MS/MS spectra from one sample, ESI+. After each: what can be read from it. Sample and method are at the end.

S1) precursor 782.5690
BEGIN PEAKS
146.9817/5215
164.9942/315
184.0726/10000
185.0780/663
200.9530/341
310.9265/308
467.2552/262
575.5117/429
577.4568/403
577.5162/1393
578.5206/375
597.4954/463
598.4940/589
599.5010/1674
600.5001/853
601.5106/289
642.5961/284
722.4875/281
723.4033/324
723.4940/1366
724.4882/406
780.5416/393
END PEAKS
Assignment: Composition C42H82NNaO8P+; not identified further. Likely class: Glycerophospholipids. Confidence 0.97. Retention 8.5 min.
Assigned peaks: 724.4882 C38H72NNaO8P+ | 723.4940 C39H73NaO8P+ | 146.9817 C2H5NaO4P+

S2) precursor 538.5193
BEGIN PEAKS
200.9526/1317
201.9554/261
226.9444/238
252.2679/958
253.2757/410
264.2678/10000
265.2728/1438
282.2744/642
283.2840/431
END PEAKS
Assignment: Lipid Cer 18:1;O2/16:0 (C34H67NO3, [M+H]+), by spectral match. Belongs to ceramide. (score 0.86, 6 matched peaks). Retention 9.5 min.
Assigned peaks: 264.2678 C18H34N+ | 252.2679 C17H34N+

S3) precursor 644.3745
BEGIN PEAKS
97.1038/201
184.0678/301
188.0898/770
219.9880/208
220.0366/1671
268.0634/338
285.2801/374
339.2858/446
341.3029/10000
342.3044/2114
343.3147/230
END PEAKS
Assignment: Composition C29H59NO12P+; not identified further. Likely class: Glycerophospholipids. Confidence 0.99. Retention 6.1 min.
Assigned peaks: 341.3029 C21H41O3+ | 339.2858 C21H39O3+ | 220.0366 C7H11NO5P+ | 188.0898 C8H14NO4+

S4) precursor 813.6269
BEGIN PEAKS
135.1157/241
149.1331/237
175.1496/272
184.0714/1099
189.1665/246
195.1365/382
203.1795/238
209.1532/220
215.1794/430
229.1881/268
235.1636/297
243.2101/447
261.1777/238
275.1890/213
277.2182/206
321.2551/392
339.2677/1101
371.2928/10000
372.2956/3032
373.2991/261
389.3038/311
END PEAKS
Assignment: Composition C50H85O8+; not identified further. Likely class: Steroids and steroid derivatives. Confidence 1.00. Retention 6.5 min.
Assigned peaks: 371.2928 C25H39O2+ | 339.2677 C24H35O+ | 243.2101 C18H27+ | 215.1794 C16H23+
Possible structures for C25H42O4 [2M+H]+ (probability): COC(=O)CCC(C)C1CCC2C3CC(O)C4CC(O)CCC4(C)C3CCC12C 0.21 | COC(=O)CCC(C)C1CCC2C3C(O)CC4CC(O)CCC4(C)C3CCC12C 0.14 | Methyl Deoxycholate, COC(=O)CCC(C)C1CCC2C3CCC4CC(O)CCC4(C)C3CC(O)C12C 0.04 | COC(=O)CCC(C)C1CCC2C3CCC4CC(O)CCC4(C)C3C(O)CC12C 0.04 | COC(=O)CCC(C)C1CCC2C3CCC4(O)CC(O)CCC4(C)C3CCC12C 0.03 | none of these 0.54

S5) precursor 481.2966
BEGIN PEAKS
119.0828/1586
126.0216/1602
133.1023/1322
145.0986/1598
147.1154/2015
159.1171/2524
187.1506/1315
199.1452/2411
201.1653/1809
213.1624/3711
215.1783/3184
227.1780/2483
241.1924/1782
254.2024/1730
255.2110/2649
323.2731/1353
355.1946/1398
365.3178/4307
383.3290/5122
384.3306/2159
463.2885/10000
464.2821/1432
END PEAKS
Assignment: C27H45O5S+; most likely C27H48O7S as [M+H-2H2O]+. No structure assigned. Likely class: Steroids and steroid derivatives. Confidence 0.91. Retention 5.4 min.
Assigned peaks: 463.2885 C27H43O4S+ | 383.3290 C27H43O+ | 355.1946 C19H31O4S+ | 255.2110 C19H27+ | 241.1924 C18H25+ | 227.1780 C17H23+ | 215.1783 C16H23+ | 213.1624 C16H21+ | 201.1653 C12H25S+ | 187.1506 C11H23S+ | 159.1171 C12H15+ | 147.1154 C11H15+
Possible structures for C27H48O7S [M+H-2H2O]+ (probability): CC(CCCC(C)C1CCC2C3C(O)CC4CC(O)CCC4(C)C3CC(O)C12C)COS(=O)(=O)O (in silico) 0.10 | none of these 0.90

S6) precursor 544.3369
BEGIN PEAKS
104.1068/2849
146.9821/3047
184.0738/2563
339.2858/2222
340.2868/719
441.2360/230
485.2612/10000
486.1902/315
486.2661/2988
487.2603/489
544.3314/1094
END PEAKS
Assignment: C26H52NNaO7P+; most likely C26H52NO7P as [M+Na]+. No structure assigned. Likely class: Glycerophospholipids. Confidence 0.97. Retention 6.0 min.
Assigned peaks: 544.3314 C26H52NNaO7P+ (precursor) | 485.2612 C23H43NaO7P+ | 146.9821 C2H5NaO4P+ | 104.1068 C5H14NO+

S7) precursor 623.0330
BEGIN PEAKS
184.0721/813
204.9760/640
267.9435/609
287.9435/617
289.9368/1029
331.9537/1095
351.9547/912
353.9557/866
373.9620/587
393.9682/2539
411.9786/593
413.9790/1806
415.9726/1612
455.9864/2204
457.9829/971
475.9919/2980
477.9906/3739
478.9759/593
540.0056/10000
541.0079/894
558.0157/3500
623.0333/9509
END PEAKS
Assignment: Unknown. Retention 6.1 min.

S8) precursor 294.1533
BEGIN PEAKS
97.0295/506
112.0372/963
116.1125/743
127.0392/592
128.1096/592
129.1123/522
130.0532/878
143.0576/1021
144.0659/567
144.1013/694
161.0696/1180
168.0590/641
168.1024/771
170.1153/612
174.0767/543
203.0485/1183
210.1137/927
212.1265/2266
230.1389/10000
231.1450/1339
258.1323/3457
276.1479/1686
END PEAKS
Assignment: C12H24NO7+; most likely C12H23NO7 as [M+H]+. No structure assigned. Likely class: Carboxylic acids and derivatives. Confidence 0.93. Retention 0.3 min.
Assigned peaks: 258.1323 C12H20NO5+ | 230.1389 C11H20NO4+ | 212.1265 C11H18NO3+ | 210.1137 C11H16NO3+ | 174.0767 C7H12NO4+ | 168.1024 C9H14NO2+ | 144.1013 C7H14NO2+ | 144.0659 C6H10NO3+ | 127.0392 C6H7O3+ | 97.0295 C5H5O2+

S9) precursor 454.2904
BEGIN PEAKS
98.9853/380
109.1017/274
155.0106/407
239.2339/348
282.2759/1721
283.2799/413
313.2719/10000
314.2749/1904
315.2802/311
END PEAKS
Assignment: Level 3: LPE 16:0 | C21H44NO7P | [M+H]+. Retention 5.8 min.
Assigned peaks: 313.2719 C19H37O3+ | 155.0106 C3H8O5P+

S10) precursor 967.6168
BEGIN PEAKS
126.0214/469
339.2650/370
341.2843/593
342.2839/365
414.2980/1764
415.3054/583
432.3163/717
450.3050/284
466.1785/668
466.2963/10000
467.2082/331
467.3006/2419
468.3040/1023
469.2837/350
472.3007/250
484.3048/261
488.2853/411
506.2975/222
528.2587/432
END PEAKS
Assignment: Composition C52H91N2O10S2+; not identified further. Likely class: Steroids and steroid derivatives. Confidence 0.95. Retention 5.4 min.
Assigned peaks: 414.2980 C26H40NO3+ | 126.0214 C2H8NO3S+
Possible structures for C26H45NO5S [2M+H]+ (probability): Taurolithocholic acid, CC(CCC(=O)NCCS(=O)(=O)O)C1CCC2C3CCC4CC(O)CCC4(C)C3CCC12C 0.30 | CC(CCC(=O)NCCS(=O)(=O)O)C1CCC2C3CCC4CC(O)CCC4(C)C3CC(C)C12 0.04 | none of these 0.66

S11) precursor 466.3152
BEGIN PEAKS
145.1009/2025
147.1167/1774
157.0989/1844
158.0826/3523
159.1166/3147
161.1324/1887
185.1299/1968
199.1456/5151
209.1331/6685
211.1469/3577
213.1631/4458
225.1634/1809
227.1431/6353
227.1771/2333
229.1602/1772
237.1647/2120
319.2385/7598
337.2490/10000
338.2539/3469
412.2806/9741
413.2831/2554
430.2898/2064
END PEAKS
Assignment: C26H43NO6, seen as [M+H]+. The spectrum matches glycocholic acid, CC(CCC(=O)NCC(=O)O)C1CCC2C3C(O)CC4CC(O)CCC4(C)C3CC(O)C12C (MSI level 2). The spectrum does not separate it from glycohyocholic acid (CC(CCC(=O)NCC(=O)O)C1CCC2C3C(O)C(O)C4CC(O)CCC4(C)C3CCC12C). Belongs to Lipids and lipid-like molecules > Steroids and steroid derivatives. Retention 4.1 min.
Assigned peaks: 337.2490 C24H33O+ | 319.2385 C24H31+ | 237.1647 C18H21+ | 229.1602 C16H21O+ | 227.1771 C17H23+ | 227.1431 C16H19O+ | 225.1634 C17H21+ | 213.1631 C16H21+ | 211.1469 C16H19+ | 209.1331 C16H17+ | 161.1324 C12H17+ | 159.1166 C12H15+ | 147.1167 C11H15+ | 145.1009 C11H13+

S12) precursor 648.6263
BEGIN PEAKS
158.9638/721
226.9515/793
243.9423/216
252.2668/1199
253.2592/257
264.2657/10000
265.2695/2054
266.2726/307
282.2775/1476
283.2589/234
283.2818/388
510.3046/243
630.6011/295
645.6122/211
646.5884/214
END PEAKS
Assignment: Cer 18:1;O2/24:1, C42H81NO3, [M+H]+; ceramide by its class-specific fragments. Retention 11.5 min.
Assigned peaks: 282.2775 C18H36NO+ | 264.2657 C18H34N+ | 252.2668 C17H34N+

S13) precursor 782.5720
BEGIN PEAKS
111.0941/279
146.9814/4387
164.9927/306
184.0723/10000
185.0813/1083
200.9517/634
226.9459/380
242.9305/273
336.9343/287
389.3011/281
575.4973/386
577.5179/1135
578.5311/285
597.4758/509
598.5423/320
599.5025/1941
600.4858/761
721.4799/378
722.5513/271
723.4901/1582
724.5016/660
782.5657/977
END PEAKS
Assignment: Composition C42H82NNaO8P+; not identified further. Likely class: Glycerophospholipids. Confidence 0.97. Retention 8.4 min.
Assigned peaks: 782.5657 C42H82NNaO8P+ (precursor) | 723.4901 C39H73NaO8P+ | 185.0813 C9H13O4+ | 146.9814 C2H5NaO4P+

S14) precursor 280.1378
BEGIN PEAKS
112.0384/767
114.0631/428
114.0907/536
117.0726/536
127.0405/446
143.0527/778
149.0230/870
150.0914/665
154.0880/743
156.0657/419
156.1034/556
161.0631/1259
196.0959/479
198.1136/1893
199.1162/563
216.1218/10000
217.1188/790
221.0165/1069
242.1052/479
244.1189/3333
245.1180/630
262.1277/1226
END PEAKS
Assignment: C11H22NO7+; most likely C11H21NO7 as [M+H]+. No structure assigned. Likely class: Carboxylic acids and derivatives. Confidence 0.94. Retention 0.3 min.
Assigned peaks: 262.1277 C11H20NO6+ | 244.1189 C11H18NO5+ | 216.1218 C10H18NO4+ | 198.1136 C10H16NO3+ | 196.0959 C10H14NO3+ | 150.0914 C9H12NO+ | 149.0230 C8H5O3+ | 114.0907 C6H12NO+ | 112.0384 C5H6NO2+
Possible structures for C11H21NO7 [M+H]+ (probability): CC(C)C(NCC(=O)C(O)C(O)C(O)CO)C(=O)O 0.22 | N-(1-Deoxy-1-fructosyl)valine, CC(C)C(NCC1(O)OC(CO)C(O)C1O)C(=O)O 0.20 | N-(1-deoxy-fructopyranos-1-yl)-valine betaine, CC(C)C(NCC1(O)OCC(O)C(O)C1O)C(=O)O 0.19 | CC(C)C(NC(C=O)C(O)C(O)C(O)CO)C(=O)O 0.08 | none of these 0.31

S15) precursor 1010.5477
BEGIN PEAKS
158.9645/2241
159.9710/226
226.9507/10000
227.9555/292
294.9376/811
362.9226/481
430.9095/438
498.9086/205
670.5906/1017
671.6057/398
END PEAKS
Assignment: Unknown. Retention 11.6 min.

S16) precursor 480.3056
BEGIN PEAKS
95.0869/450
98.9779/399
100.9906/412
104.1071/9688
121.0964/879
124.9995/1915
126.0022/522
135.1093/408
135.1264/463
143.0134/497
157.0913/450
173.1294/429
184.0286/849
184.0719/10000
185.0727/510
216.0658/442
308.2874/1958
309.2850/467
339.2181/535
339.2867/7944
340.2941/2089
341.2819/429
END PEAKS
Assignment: Composition C23H47NO7P+; not identified further. Likely class: Glycerophospholipids. Confidence 1.00. Retention 6.0 min.
Assigned peaks: 339.2867 C21H39O3+ | 184.0719 C5H15NO4P+ | 124.9995 C2H6O4P+ | 104.1071 C5H14NO+

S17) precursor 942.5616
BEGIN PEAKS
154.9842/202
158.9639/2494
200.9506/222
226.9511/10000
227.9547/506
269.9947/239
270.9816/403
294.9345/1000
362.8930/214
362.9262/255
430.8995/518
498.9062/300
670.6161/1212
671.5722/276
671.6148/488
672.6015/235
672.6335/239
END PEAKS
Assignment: Unknown. Retention 11.6 min.

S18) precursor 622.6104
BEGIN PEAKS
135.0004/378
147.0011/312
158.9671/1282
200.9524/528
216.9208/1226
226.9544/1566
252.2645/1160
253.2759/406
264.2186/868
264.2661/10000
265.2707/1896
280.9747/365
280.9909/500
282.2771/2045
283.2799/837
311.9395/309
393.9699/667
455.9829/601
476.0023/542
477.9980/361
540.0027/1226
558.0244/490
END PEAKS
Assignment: [M+H]+ of Cer 18:1;O2/22:0, C40H79NO3 (rule-based lipid annotation). Double-bond positions are not determined. Retention 11.6 min.
Assigned peaks: 282.2771 C18H36NO+ | 264.2661 C18H34N+

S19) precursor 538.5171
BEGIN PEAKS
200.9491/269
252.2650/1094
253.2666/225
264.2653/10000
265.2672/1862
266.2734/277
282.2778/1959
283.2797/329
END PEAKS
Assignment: Head-group and chain ions give ceramide: Cer 18:1;O2/16:0, C34H67NO3, [M+H]+. Retention 9.4 min.
Assigned peaks: 282.2778 C18H36NO+

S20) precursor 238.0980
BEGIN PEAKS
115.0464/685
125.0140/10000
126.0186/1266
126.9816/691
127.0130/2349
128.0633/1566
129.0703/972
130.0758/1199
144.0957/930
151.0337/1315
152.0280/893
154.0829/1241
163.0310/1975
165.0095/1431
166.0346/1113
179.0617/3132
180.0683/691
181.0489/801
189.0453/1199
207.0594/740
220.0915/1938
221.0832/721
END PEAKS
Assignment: Composition C13H17ClNO+; not identified further. Likely class: Benzene and substituted derivatives. Confidence 0.99. Retention 2.7 min.
Assigned peaks: 189.0453 C12H10Cl+ | 179.0617 C11H12Cl+ | 165.0095 C9H6ClO+ | 163.0310 C10H8Cl+ | 129.0703 C10H9+ | 125.0140 C7H6Cl+

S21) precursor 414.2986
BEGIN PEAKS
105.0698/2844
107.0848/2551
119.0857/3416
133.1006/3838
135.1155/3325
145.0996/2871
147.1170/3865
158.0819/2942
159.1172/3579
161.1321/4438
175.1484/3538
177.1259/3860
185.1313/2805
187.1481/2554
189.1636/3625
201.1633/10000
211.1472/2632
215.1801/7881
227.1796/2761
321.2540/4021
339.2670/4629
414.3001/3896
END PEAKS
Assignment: Composition C26H40NO3+; not identified further. Likely class: Steroids and steroid derivatives. Confidence 1.00. Retention 5.0 min.
Assigned peaks: 414.3001 C26H40NO3+ (precursor) | 339.2670 C24H35O+ | 227.1796 C17H23+ | 215.1801 C16H23+ | 211.1472 C16H19+ | 201.1633 C15H21+ | 189.1636 C14H21+ | 187.1481 C14H19+ | 185.1313 C14H17+ | 177.1259 C12H17O+ | 175.1484 C13H19+ | 161.1321 C12H17+ | 159.1172 C12H15+ | 158.0819 C7H12NO3+ | 147.1170 C11H15+ | 145.0996 C11H13+ | 135.1155 C10H15+ | 133.1006 C10H13+ | 119.0857 C9H11+ | 107.0848 C8H11+ | 105.0698 C8H9+

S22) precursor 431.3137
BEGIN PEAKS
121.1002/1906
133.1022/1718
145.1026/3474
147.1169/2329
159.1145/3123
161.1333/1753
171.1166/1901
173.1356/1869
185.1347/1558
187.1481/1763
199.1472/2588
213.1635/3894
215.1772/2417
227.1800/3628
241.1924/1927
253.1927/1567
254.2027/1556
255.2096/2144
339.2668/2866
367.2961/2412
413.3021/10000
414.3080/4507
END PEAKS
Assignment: Composition C27H43O4+; not identified further. Likely class: Steroids and steroid derivatives. Confidence 1.00. Retention 5.2 min.
Assigned peaks: 413.3021 C27H41O3+ | 367.2961 C26H39O+ | 339.2668 C24H35O+ | 255.2096 C19H27+ | 253.1927 C19H25+ | 227.1800 C17H23+ | 215.1772 C16H23+ | 213.1635 C16H21+ | 199.1472 C15H19+ | 187.1481 C14H19+ | 171.1166 C13H15+ | 161.1333 C12H17+ | 147.1169 C11H15+ | 133.1022 C10H13+ | 121.1002 C9H13+

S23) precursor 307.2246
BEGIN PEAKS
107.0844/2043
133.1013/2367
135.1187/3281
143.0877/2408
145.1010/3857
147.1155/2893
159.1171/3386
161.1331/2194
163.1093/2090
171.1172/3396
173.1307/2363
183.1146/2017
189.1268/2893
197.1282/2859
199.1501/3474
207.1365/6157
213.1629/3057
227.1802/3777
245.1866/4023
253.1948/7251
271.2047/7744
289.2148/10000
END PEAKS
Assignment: Composition C19H31O3+; not identified further. Likely class: Steroids and steroid derivatives. Confidence 0.98. Retention 4.4 min.
Assigned peaks: 289.2148 C19H29O2+ | 271.2047 C19H27O+ | 253.1948 C19H25+ | 227.1802 C17H23+ | 213.1629 C16H21+ | 207.1365 C13H19O2+ | 189.1268 C13H17O+ | 173.1307 C13H17+ | 161.1331 C12H17+ | 159.1171 C12H15+ | 147.1155 C11H15+ | 145.1010 C11H13+ | 133.1013 C10H13+ | 107.0844 C8H11+
Possible structures for C19H30O3 [M+H]+ (probability): CC12CC(O)C3C(CCC4CC(O)CCC43C)C1CCC2=O 0.11 | Oxandrolone, CC12COC(=O)CC1CCC1C2CCC2(C)C1CCC2(C)O 0.07 | Androstenetriol, CC12CCC(O)CC1=CCC1C2CCC2(C)C(O)C(O)CC12 0.03 | none of these 0.79

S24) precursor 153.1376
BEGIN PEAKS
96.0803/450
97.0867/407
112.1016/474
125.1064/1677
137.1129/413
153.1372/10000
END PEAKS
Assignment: Composition C9H17N2+; not identified further. Confidence 1.00. Retention 10.2 min.
Assigned peaks: 153.1372 C9H17N2+ (precursor) | 125.1064 C7H13N2+ | 96.0803 C6H10N+

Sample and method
Source given for the study: animalia
Acquired on: maXis
Preparation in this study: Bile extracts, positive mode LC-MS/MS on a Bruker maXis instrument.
Method: positive mode LC-MS/MS, maXis
Material: bile
Project: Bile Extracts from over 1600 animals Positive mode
Tags: Bile Acids, Animals, Bile Salts
